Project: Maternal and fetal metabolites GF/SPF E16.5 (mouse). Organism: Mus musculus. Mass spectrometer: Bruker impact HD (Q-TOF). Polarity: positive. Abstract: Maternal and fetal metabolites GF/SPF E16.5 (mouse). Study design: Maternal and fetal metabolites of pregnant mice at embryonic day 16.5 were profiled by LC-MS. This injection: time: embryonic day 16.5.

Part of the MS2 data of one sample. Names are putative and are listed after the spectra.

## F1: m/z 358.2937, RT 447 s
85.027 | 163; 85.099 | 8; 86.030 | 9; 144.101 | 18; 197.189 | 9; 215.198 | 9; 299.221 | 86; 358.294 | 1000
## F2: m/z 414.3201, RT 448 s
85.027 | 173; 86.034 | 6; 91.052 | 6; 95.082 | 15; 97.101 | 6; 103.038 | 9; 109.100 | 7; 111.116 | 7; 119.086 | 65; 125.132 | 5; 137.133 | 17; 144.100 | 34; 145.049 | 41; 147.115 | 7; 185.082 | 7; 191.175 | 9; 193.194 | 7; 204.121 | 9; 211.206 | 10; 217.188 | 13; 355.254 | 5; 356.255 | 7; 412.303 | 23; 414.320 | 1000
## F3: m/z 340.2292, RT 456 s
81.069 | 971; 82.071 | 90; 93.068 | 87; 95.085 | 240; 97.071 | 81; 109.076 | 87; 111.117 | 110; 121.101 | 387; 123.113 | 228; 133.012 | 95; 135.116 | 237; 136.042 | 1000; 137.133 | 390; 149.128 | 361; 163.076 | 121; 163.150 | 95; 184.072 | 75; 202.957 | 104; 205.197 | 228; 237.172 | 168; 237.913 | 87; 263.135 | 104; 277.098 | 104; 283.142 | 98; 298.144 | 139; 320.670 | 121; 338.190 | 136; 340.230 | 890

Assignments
F1 (358.2937): Fragments are those of a acylcarnitine. Mass fits CAR 13:0, C20H39NO4, as [M+H]+.
Peaks:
- 85.027 = C4H5O2+
- 85.099 = C6H13+
- 144.101 = C7H14NO2+
- 197.189 = C13H25O+ loss of C7H15NO3
- 215.198 = C13H27O2+ loss of C7H13NO2
- 299.221 = C17H31O4+ loss of C3H9N
- 358.294 = C20H40NO4+ precursor
F2 (414.3201): [M+H]+ of CAR 16:1;O, C23H43NO5 (rule-based lipid annotation). Only the carbons, unsaturation and extra oxygens of the chain are known.
Peaks:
- 85.027 = C4H5O2+
- 103.038 = C4H7O3+
- 109.100 = C8H13+
- 111.116 = C8H15+
- 119.086 = C9H11+
- 144.100 = C7H14NO2+
- 145.049 = C6H9O4+
- 147.115 = C11H15+
- 193.194 = C14H25+
- 204.121 = C9H18NO4+
- 211.206 = C14H27O+
- 414.320 = C23H44NO5+ precursor
F3 (340.2292): Composition C19H34NO2S+; not identified further. Likely class: Prenol lipids.
Peaks:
- 81.069 = C6H9+
- 95.085 = C7H11+
- 111.117 = C8H15+
- 121.101 = C9H13+
- 135.116 = C10H15+
- 136.042 = C4H10NO2S+
- 137.133 = C10H17+
- 163.076 = C10H11O2+ loss of C9H23NS
- 340.230 = C19H34NO2S+ precursor
Possible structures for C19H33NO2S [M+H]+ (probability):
- S-[(2E,6E)-farnesyl]-cysteine methyl ester, COC(=O)C(N)CSCC=C(C)CCC=C(C)CCC=C(C)C (38%)
- CC(C)=CCCC(C)=CCCC(C)=CCSCCC(N)C(=O)O (12%)
- COC(=O)C(CS)NCC=C(C)CCC=C(C)CCC=C(C)C (4%)
- something else (46%)
